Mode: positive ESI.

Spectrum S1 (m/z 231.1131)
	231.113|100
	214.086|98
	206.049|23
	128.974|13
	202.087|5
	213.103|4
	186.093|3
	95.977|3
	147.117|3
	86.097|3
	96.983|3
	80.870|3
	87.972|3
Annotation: Likely formula C13H14N2O2 ([M+H]+, ion C13H15N2O2+). Confidence 0.92. Retention time: 126 s.
Annotated peaks: 231.113 precursor; 214.086 C13H12NO2+ loss of NH3; 213.103 C13H13N2O+ loss of H2O; 202.087 C12H12NO2+ loss of CH3N

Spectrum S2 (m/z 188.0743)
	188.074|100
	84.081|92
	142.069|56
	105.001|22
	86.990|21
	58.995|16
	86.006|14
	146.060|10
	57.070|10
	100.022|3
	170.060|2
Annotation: Likely formula C8H13NO2S ([M+H]+, ion C8H14NO2S+). Class: Carboxylic acids and derivatives. Confidence 0.91. Retention time: 88 s.
Structure candidates for C8H13NO2S [M+H]+, most likely first: 2-butan-2-yl-4,5-dihydro-1,3-thiazole-4-carboxylic acid, CCC(C)C1=NC(C(=O)O)CS1 0.34; CCCCC1=NC(C(=O)O)CS1 (in silico) 0.11; other 0.55
Annotated peaks: 188.074 precursor; 142.069 C7H12NS+ loss of CH2O2; 105.001 C3H5O2S+ loss of C5H9N; 86.990 C3H3OS+; 86.006 C3H4NS+; 84.081 C5H10N+; 58.995 C2H3S+; 57.070 C4H9+

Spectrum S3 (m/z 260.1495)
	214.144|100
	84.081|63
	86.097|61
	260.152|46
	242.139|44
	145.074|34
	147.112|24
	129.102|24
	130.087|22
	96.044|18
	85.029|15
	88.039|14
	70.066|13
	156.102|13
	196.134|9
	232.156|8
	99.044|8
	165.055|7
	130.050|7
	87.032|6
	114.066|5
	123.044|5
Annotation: Composition C12H22NO5+; not identified further. Class: Carboxylic acids and derivatives. Confidence 0.98. Retention time: 29 s.
Annotated peaks: 260.152 precursor; 242.139 C12H20NO4+ loss of H2O; 214.144 C11H20NO3+ loss of CH2O2; 196.134 C11H18NO2+ loss of CH2O2 + H2O; 165.055 C9H9O3+ loss of C3H13NO2; 156.102 C8H14NO2+; 130.087 C6H12NO2+; 130.050 C5H8NO3+; 123.044 C7H7O2+; 99.044 C5H7O2+; 96.044 C5H6NO+; 88.039 C3H6NO2+; 86.097 C5H12N+; 85.029 C4H5O2+; 84.081 C5H10N+; 70.066 C4H8N+

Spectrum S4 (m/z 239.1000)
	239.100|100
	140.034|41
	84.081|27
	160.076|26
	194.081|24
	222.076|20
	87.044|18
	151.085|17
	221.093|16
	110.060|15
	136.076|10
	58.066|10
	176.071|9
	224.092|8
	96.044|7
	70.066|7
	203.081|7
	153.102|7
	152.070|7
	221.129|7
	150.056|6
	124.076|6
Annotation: Composition C9H16N2NaO4+; not identified further. This ion alone may not settle the call. Confidence 0.91. Retention time: 29 s.
Annotated peaks: 239.100 precursor; 153.102 C8H13N2O+ loss of CH3NaO3; 152.070 C8H10NO2+ loss of CH6NNaO2; 151.085 C6H12N2NaO+ loss of C3H4O3; 150.056 C8H8NO2+ loss of CH8NNaO2; 140.034 C6H6NO3+ loss of C3H10NNaO; 136.076 C8H10NO+; 124.076 C7H10NO+; 110.060 C6H8NO+; 96.044 C5H6NO+; 87.044 C4H7O2+; 84.081 C5H10N+; 70.066 C4H8N+; 58.066 C3H8N+

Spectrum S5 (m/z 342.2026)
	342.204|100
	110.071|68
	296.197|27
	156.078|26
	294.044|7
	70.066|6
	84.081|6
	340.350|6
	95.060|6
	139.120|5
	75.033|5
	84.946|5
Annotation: Likely formula C16H27N3O5 ([M+H]+, ion C16H28N3O5+). Confidence 0.86. Retention time: 40 s.
Structure candidates for C16H27N3O5 [M+H]+, most likely first: O=C(CC(O)CCCCCCCO)NC(Cc1cnc[nH]1)C(=O)O (in silico) 0.16; other 0.84
Annotated peaks: 342.204 precursor; 296.197 C15H26N3O3+ loss of CH2O2; 156.078 C6H10N3O2+; 110.071 C5H8N3+; 95.060 C5H7N2+; 84.081 C5H10N+; 70.066 C4H8N+

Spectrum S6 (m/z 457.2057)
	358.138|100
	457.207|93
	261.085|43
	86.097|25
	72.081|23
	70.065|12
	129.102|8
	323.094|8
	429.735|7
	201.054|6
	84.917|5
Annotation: Likely formula C21H30N4O6 ([M+Na]+, ion C21H30N4NaO6+). Confidence 0.98. Retention time: 142 s.
Annotated peaks: 457.207 precursor; 358.138 C16H21N3NaO5+ loss of C5H9NO; 261.085 C11H14N2NaO4+; 129.102 C6H13N2O+; 86.097 C5H12N+; 72.081 C4H10N+; 70.065 C4H8N+

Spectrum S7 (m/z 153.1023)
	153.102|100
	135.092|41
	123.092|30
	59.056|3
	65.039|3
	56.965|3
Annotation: Likely formula C8H12N2O ([M+H]+, ion C8H13N2O+). Confidence 0.92. Retention time: 63 s.
Structure candidates for C8H12N2O [M+H]+, most likely first: CCc1nc(CO)cnc1C (in silico) 0.06; CCc1cncc(CCO)n1 (in silico) 0.04; CCc1cnc(CCO)cn1 (in silico) 0.04; other 0.86
Annotated peaks: 153.102 precursor; 135.092 C8H11N2+ loss of H2O; 123.092 C7H11N2+ loss of CH2O; 65.039 C5H5+ loss of C3H8N2O

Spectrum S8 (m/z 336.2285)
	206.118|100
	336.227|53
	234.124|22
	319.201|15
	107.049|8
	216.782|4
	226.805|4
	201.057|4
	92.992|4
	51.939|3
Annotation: Likely formula C18H29N3O3 ([M+H]+, ion C18H30N3O3+). Class: Phenols. Confidence 0.93. Retention time: 123 s.
Structure candidates for C18H29N3O3 [M+H]+, most likely first: CC(=O)NCCCCNCCCNC(=O)CCc1ccc(O)cc1 (in silico) 0.22; other 0.78
Annotated peaks: 336.227 precursor; 319.201 C18H27N2O3+ loss of NH3; 234.124 C12H16N3O2+; 206.118 C12H16NO2+; 107.049 C7H7O+

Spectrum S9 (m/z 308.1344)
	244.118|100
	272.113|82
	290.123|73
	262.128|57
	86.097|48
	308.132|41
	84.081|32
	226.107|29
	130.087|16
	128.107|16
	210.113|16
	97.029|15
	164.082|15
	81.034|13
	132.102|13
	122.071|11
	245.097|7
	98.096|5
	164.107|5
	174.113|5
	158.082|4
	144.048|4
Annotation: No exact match. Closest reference: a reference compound, CC(C)(C)C(N)C(=O)OCC(=O)C(O)C(O)C(O)CO ([M+H]+ 294.1547), shifted by +13.9793 (+O -H2). So [M+H]+ of C12H21NO8. The formula is firmer than the structure. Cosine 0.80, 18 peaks. Retention time: 24 s.
Annotated peaks: 308.132 precursor; 290.123 C12H20NO7+ loss of H2O; 272.113 C12H18NO6+ loss of 2 H2O; 262.128 C11H20NO6+ loss of CH2O2; 244.118 C11H18NO5+ loss of CH2O2 + H2O; 226.107 C11H16NO4+ loss of CH6O4; 210.113 C11H16NO3+ loss of CH6O5; 164.107 C10H14NO+; 158.082 C7H12NO3+; 132.102 C6H14NO2+; 130.087 C6H12NO2+; 128.107 C7H14NO+; 98.096 C6H12N+; 97.029 C5H5O2+; 86.097 C5H12N+; 84.081 C5H10N+

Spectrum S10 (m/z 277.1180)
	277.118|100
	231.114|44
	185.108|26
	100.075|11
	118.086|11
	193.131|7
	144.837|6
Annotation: Likely formula C14H16N2O4 ([M+H]+, ion C14H17N2O4+). Confidence 0.85. Retention time: 42 s.
Annotated peaks: 277.118 precursor; 231.114 C13H15N2O2+ loss of CH2O2; 185.108 C12H13N2+ loss of C2H4O4; 118.086 C5H12NO2+; 100.075 C5H10NO+

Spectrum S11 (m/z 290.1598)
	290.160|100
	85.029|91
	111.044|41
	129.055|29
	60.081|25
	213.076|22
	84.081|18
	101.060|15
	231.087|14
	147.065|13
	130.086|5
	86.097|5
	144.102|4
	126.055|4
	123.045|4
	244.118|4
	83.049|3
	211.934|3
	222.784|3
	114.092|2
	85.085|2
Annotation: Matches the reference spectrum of CAR 6:1;O2: C13H23NO6, ion [M+H]+. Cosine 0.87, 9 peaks. Retention time: 32 s.
Annotated peaks: 290.160 precursor; 231.087 C10H15O6+ loss of C3H9N; 213.076 C10H13O5+ loss of C3H11NO; 144.102 C7H14NO2+; 129.055 C6H9O3+; 111.044 C6H7O2+; 101.060 C5H9O2+; 85.029 C4H5O2+; 83.049 C5H7O+; 60.081 C3H10N+

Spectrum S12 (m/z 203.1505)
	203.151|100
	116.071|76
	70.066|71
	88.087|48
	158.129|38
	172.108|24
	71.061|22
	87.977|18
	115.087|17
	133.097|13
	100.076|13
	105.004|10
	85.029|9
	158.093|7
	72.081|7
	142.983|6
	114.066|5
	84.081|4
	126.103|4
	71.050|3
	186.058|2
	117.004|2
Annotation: Tentative: Symmetric dimethylarginine (C8H18N4O2, [M+H]+), CN=C(NC)NCCCC(N)C(=O)O, or a close isomer. The spectrum does not separate it from N,N-dimethylarginine (CN(C)C(=N)NCCCC(N)C(=O)O). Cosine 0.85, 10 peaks. Retention time: 17 s.
Annotated peaks: 203.151 precursor; 172.108 C7H14N3O2+ loss of CH5N; 158.129 C7H16N3O+ loss of CH3NO; 133.097 C5H13N2O2+ loss of C3H6N2; 126.103 C6H12N3+ loss of C2H7NO2; 116.071 C5H10NO2+ loss of C3H9N3; 115.087 C5H11N2O+ loss of C3H8N2O; 88.087 C3H10N3+; 72.081 C4H10N+; 71.061 C3H7N2+; 70.066 C4H8N+

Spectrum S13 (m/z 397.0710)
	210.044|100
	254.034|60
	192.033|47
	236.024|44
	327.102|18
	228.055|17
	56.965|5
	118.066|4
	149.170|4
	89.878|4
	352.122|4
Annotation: No annotation. Retention time: 92 s.

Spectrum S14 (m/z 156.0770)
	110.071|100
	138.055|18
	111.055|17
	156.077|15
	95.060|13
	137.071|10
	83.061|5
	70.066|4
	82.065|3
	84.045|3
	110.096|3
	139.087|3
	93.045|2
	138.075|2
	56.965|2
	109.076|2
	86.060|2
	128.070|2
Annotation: Composition C6H10N3O2+; not identified further. May be an in-source fragment. Confidence 1.00. Retention time: 20 s.
Annotated peaks: 156.077 precursor; 111.055 C5H7N2O+ loss of CH3NO; 110.071 C5H8N3+ loss of CH2O2; 95.060 C5H7N2+ loss of CH3NO2; 83.061 C4H7N2+ loss of C2H3NO2

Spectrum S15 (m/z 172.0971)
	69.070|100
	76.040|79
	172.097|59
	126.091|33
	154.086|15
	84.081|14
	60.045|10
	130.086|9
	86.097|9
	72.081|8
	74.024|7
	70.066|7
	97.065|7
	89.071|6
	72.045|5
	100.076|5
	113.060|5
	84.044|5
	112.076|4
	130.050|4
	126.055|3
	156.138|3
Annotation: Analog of 3,4,5,6-Tetrahydrohippuric acid (O=C(O)C=NC(=O)C1CCCCC1); mass difference -12.0000, -C. Formula C8H13NO3, [M+H]+. The link is tentative. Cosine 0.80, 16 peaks. Retention time: 27 s.
Annotated peaks: 172.097 precursor; 154.086 C8H12NO2+ loss of H2O; 130.086 C6H12NO2+ loss of C2H2O; 126.091 C7H12NO+ loss of CH2O2; 126.055 C6H8NO2+ loss of C2H6O; 112.076 C6H10NO+ loss of C2H4O2; 97.065 C6H9O+ loss of C2H5NO2; 84.081 C5H10N+ loss of C3H4O3; 76.040 C2H6NO2+ loss of C6H8O; 74.024 C2H4NO2+ loss of C6H10O; 72.081 C4H10N+; 70.066 C4H8N+; 69.070 C5H9+

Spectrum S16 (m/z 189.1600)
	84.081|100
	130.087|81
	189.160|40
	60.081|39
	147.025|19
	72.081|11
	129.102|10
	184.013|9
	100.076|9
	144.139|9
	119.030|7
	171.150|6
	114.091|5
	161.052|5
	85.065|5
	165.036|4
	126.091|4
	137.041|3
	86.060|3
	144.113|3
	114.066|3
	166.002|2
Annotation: Formula C9H20N2O2, ion [M+H]+. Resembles Nepsilon,nepsilon,nepsilon-trimethyllysine (C[N+](C)(C)CCCCC(N)C(=O)[O-]) but not peak for peak; possibly an isomer. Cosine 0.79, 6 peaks. Retention time: 17 s.
Annotated peaks: 189.160 precursor; 144.139 C8H18NO+ loss of CH3NO; 130.087 C6H12NO2+ loss of C3H9N; 84.081 C5H10N+; 60.081 C3H10N+

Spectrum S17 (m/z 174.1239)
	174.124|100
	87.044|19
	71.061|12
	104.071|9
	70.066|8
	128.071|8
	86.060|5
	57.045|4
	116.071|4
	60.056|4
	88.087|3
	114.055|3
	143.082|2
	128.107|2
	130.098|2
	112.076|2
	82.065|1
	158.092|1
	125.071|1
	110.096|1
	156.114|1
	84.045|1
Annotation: Likely formula C7H15N3O2 ([M+H]+, ion C7H16N3O2+). Confidence 0.92. Retention time: 22 s.
Structure candidates for C7H15N3O2 [M+H]+, most likely first: CN=C(NC)NCCCC(=O)O (in silico) 0.21; other 0.79
Annotated peaks: 174.124 precursor; 158.092 C6H12N3O2+ loss of CH4; 143.082 C6H11N2O2+ loss of CH5N; 130.098 C5H12N3O+ loss of C2H4O; 128.071 C6H10NO2+ loss of CH6N2; 125.071 C6H9N2O+ loss of CH7NO; 116.071 C5H10NO2+ loss of C2H6N2; 114.055 C5H8NO2+ loss of C2H8N2; 112.076 C6H10NO+ loss of CH6N2O; 104.071 C4H10NO2+ loss of C3H6N2; 88.087 C3H10N3+ loss of C4H6O2; 87.044 C4H7O2+ loss of C3H9N3; 86.060 C4H8NO+ loss of C3H8N2O; 82.065 C5H8N+ loss of C2H8N2O2; 71.061 C3H7N2+; 70.066 C4H8N+; 57.045 C2H5N2+

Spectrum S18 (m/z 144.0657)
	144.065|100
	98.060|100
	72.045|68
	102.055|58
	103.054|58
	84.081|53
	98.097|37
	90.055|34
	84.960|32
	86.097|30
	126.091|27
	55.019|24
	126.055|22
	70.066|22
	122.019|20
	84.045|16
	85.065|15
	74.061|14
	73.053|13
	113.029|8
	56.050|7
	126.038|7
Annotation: Composition C6H10NO3+; not identified further. Confidence 0.99. Retention time: 31 s.
Annotated peaks: 144.065 precursor; 126.055 C6H8NO2+ loss of H2O; 102.055 C4H8NO2+ loss of C2H2O; 98.060 C5H8NO+ loss of CH2O2; 90.055 C3H8NO2+ loss of C3H2O; 85.065 C5H9O+ loss of CHNO2; 84.045 C4H6NO+ loss of C2H4O2; 74.061 C3H8NO+ loss of C3H2O2; 72.045 C3H6NO+ loss of C3H4O2; 70.066 C4H8N+ loss of C2H2O3; 56.050 C3H6N+ loss of C3H4O3; 55.019 C3H3O+ loss of C3H7NO2

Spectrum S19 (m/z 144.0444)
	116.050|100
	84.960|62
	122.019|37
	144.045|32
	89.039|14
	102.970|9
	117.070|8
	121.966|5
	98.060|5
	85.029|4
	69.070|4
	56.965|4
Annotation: Composition C9H6NO+; not identified further. Confidence 0.91. Retention time: 142 s.
Annotated peaks: 144.045 precursor; 116.050 C8H6N+ loss of CO; 89.039 C7H5+ loss of C2HNO

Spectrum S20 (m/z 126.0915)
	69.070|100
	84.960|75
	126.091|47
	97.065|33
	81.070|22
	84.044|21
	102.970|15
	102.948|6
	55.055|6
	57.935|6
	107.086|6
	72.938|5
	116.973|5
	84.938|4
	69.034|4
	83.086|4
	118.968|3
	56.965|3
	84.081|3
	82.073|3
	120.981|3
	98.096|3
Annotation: Composition C7H12NO+; not identified further. Confidence 0.92. Retention time: 121 s.
Annotated peaks: 126.091 precursor; 97.065 C6H9O+ loss of CH3N; 84.044 C4H6NO+ loss of C3H6; 81.070 C6H9+ loss of CH3NO; 69.070 C5H9+ loss of C2H3NO; 69.034 C4H5O+ loss of C3H7N; 55.055 C4H7+ loss of C3H5NO

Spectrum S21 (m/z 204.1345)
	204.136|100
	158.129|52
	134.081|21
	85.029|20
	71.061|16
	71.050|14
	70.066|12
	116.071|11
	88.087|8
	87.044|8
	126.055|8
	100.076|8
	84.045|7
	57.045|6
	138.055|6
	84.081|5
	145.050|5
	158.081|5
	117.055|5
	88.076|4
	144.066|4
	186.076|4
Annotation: Likely formula C8H17N3O3 ([M+H]+, ion C8H18N3O3+). Confidence 0.96. Retention time: 22 s.
Structure candidates for C8H17N3O3 [M+H]+, most likely first: CN=C(NC)NCCCC(O)C(=O)O (in silico) 0.19; other 0.81
Annotated peaks: 204.136 precursor; 158.129 C7H16N3O+ loss of CH2O2; 158.081 C7H12NO3+ loss of CH6N2; 144.066 C6H10NO3+ loss of C2H8N2; 134.081 C5H12NO3+ loss of C3H6N2; 126.055 C6H8NO2+ loss of C2H10N2O; 117.055 C5H9O3+ loss of C3H9N3; 116.071 C5H10NO2+ loss of C3H8N2O; 100.076 C5H10NO+; 88.087 C3H10N3+; 88.076 C4H10NO+; 87.044 C4H7O2+; 85.029 C4H5O2+; 84.081 C5H10N+; 84.045 C4H6NO+; 71.061 C3H7N2+; 71.050 C4H7O+; 70.066 C4H8N+; 57.045 C2H5N2+

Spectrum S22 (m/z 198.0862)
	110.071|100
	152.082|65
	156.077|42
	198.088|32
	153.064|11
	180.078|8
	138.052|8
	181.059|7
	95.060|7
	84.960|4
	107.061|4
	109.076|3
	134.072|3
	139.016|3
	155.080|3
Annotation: Best structure, with high confidence: N-Acetylhistidine, CC(=O)NC(Cc1cnc[nH]1)C(=O)O (C8H11N3O3, [M+H]+). Confidence 0.92. Retention time: 17 s.
Structure candidates for C8H11N3O3 [M+H]+, most likely first: N-Acetylhistidine, CC(=O)NC(Cc1cnc[nH]1)C(=O)O 0.92; other 0.08
Annotated peaks: 198.088 precursor; 180.078 C8H10N3O2+ loss of H2O; 156.077 C6H10N3O2+ loss of C2H2O; 152.082 C7H10N3O+ loss of CH2O2; 110.071 C5H8N3+ histidine immonium; 95.060 C5H7N2+

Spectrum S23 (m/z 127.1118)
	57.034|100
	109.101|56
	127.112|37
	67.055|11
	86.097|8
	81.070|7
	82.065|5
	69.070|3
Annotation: Likely formula C8H14O ([M+H]+, ion C8H15O+). Confidence 0.99. Retention time: 138 s.
Structure candidates for C8H14O [M+H]+, most likely first: octenal, CCCCCC=CC=O 0.25; oct-6-en-3-one, CC=CCCC(=O)CC 0.09; 2-ethyl-2-hexenal, CCCC=C(C=O)CC 0.06; 4-methylhept-5-en-3-one, CC=CC(C)C(=O)CC 0.04; 5-methylhept-2-enal, CCC(C)CC=CC=O 0.04; other 0.52
Annotated peaks: 127.112 precursor; 109.101 C8H13+ loss of H2O; 81.070 C6H9+ loss of C2H6O; 67.055 C5H7+ loss of C3H8O; 57.034 C3H5O+ loss of C5H10

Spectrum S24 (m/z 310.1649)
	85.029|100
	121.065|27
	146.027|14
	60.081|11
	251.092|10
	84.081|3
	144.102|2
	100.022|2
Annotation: Composition C16H24NO5+; not identified further. Confidence 0.99. Retention time: 127 s.
Annotated peaks: 251.092 C13H15O5+ loss of C3H9N; 121.065 C8H9O+; 85.029 C4H5O2+; 60.081 C3H10N+

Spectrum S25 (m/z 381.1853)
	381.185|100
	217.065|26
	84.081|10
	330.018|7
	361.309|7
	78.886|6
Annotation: No confident match or formula. Retention time: 139 s.

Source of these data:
Organism or sample type: Mus musculus
Mass spectrometer: Q Exactive
Preparation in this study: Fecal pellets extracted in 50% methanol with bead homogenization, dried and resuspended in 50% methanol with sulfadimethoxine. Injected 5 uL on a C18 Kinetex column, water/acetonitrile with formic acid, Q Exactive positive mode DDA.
Sample metadata: method: C18 reverse phase, positive mode, Q Exactive; strain: C57BL/6N; setting: normal light:dark cycle; treatment: vehicle (borate-buffered saline); social defeat: SD; latitude and longitude as deposited: 40.10 N, 107.25 W; time: day 62; material: feces
Title: ONR Primary - Stool
Keywords: GNPS, stool, sleep, metabolomics
